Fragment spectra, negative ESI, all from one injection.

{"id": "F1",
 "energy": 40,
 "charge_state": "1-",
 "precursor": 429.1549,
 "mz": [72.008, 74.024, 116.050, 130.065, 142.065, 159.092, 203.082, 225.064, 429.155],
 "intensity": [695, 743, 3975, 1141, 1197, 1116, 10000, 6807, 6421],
 "label": ["C2H2NO2-", "", "C8H6N- from *c1c[nH]c2ccccc12", "C9H8N- from *Cc1c[nH]c2ccccc12", "C10H8N-", "C10H11N2- from *C(N)Cc1c[nH]c2ccccc12", "", "C13H9N2O2-", "C22H22N4NaO4- precursor"]}
Annotation: C11H12N2O2, seen as [2M+Na-2H]-. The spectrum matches Tryptophan, NC(Cc1c[nH]c2ccccc12)C(=O)O (MSI level 2). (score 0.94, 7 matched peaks). Observed at 5.2 min.

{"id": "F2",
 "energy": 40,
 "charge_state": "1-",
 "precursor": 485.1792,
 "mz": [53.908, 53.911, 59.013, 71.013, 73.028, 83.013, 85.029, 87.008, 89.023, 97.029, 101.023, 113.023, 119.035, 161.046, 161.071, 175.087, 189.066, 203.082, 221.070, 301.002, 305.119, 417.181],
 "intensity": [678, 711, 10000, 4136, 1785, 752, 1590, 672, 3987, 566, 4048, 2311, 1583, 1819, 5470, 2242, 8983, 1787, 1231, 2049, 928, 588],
 "label": ["", "", "C2H3O2-", "C3H3O2-", "C3H5O2-", "C4H3O2-", "C4H5O2-", "C3H3O3-", "C3H5O3-", "C5H5O2-", "C4H5O3-", "C5H5O3-", "", "", "C9H9N2O-", "C10H11N2O-", "C10H9N2O2-", "", "C14H9N2O-", "", "C8H21N2O10-", ""]}
Annotation: C21H29N2O11-; most likely C21H30N2O11 as [M-H]-. No structure assigned. (p = 0.92). Observed at 5.4 min.

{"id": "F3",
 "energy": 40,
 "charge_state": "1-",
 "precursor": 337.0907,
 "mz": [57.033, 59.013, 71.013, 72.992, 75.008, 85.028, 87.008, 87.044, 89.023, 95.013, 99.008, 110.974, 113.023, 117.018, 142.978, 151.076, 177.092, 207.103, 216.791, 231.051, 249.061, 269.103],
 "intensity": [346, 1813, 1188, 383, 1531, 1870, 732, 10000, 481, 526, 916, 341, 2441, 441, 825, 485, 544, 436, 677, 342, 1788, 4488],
 "label": ["", "C2H3O2-", "C3H3O2-", "", "C2H3O3-", "C4H5O2-", "C3H3O3-", "C4H7O2-", "C3H5O3-", "C5H3O2-", "C4H3O3-", "", "C5H5O3-", "C4H5O4-", "", "C9H11O2-", "", "", "", "", "", ""]}
Annotation: The ion is C14H18NaO8-. This ion alone may not settle the call. (p = 0.96). Observed at 5.3 min.

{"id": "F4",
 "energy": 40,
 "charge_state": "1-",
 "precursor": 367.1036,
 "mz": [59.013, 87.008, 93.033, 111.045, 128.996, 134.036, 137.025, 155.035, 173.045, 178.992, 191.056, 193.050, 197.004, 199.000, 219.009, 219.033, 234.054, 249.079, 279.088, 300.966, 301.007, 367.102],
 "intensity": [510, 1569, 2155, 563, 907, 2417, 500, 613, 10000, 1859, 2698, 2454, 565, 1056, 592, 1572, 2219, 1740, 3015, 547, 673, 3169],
 "label": ["C2H3O2-", "C3H3O3-", "C6H5O-", "C6H7O2-", "", "C8H6O2-•", "", "", "C7H9O5-", "", "", "C10H9O4-", "", "", "", "", "", "", "", "", "", "C17H19O9- precursor"]}
Annotation: The ion is C17H19O9-. (p = 1.00). Observed at 5.4 min.

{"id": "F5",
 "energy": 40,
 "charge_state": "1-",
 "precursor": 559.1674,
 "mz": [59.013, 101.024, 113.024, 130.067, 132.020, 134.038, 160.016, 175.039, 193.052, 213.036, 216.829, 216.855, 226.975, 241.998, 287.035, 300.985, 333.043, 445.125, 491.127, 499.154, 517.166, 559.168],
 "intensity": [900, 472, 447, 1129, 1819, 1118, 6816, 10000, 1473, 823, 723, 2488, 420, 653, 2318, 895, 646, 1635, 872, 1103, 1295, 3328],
 "label": ["C2H3O2-", "C4H5O3-", "C5H5O3-", "", "", "", "", "C10H7O3-", "", "", "", "", "", "", "", "", "C12H13O11-", "", "", "", "", "C24H31O15- precursor"]}
Annotation: C24H31O15-; most likely C24H32O15 as [M-H]-. No structure assigned. Class: Cinnamic acids and derivatives. (p = 0.97). Observed at 5.3 min.

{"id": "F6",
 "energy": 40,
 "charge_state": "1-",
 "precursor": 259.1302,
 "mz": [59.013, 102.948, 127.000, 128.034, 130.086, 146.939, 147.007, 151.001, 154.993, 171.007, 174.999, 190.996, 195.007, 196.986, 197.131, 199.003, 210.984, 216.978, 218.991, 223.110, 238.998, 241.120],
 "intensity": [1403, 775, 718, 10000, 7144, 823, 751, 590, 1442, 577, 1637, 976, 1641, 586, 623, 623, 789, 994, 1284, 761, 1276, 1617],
 "label": ["C2H3O2-", "", "", "C5H6NO3-", "C6H12NO2-", "", "", "", "", "", "", "", "", "", "", "", "", "", "", "", "", ""]}
Annotation: The ion is C11H19N2O5-. Class: Carboxylic acids and derivatives. (p = 0.99). Observed at 5.4 min.

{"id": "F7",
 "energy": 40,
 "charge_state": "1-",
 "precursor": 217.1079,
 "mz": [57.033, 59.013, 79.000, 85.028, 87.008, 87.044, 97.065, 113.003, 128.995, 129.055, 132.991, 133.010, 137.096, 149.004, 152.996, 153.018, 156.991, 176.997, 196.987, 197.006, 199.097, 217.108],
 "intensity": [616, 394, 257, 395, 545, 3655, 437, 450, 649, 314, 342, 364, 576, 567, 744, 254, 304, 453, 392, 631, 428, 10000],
 "label": ["C3H5O-", "C2H3O2-", "", "C4H5O2-", "C3H3O3-", "C4H7O2-", "C6H9O-", "", "", "C6H9O3-", "", "", "C9H13O-", "", "", "", "", "", "", "", "", "C10H17O5- precursor"]}
Annotation: C10H17O5-; most likely C10H18O5 as [M-H]-. No structure assigned. (p = 0.95). Observed at 5.2 min.

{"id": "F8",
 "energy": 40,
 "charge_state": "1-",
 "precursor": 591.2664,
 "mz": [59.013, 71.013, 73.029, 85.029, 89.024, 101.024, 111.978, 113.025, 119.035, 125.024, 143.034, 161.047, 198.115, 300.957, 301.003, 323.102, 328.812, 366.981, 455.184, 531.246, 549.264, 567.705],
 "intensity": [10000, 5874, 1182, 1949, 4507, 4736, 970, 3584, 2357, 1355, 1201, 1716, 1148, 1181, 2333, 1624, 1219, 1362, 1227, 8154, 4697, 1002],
 "label": ["C2H3O2-", "C3H3O2-", "C3H5O2-", "C4H5O2-", "C3H5O3-", "C4H5O3-", "", "", "C4H7O4-", "C6H5O3-", "C6H7O4-", "", "", "", "C7H9O13-", "", "", "", "", "", "", ""]}
Annotation: The ion is C27H43O14-. (p = 1.00). Observed at 5.3 min.

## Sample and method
Organism: Triticum aestivum
Mass spectrometer: Thermo Q Exactive HF-X Orbitrap
Material: grain
Extract: 80% methanol
Method: negative polarity, C18
Strain: Zhengmai 7698
Run details: sample source: wheat grains; cultivar: ZM7698
Dataset: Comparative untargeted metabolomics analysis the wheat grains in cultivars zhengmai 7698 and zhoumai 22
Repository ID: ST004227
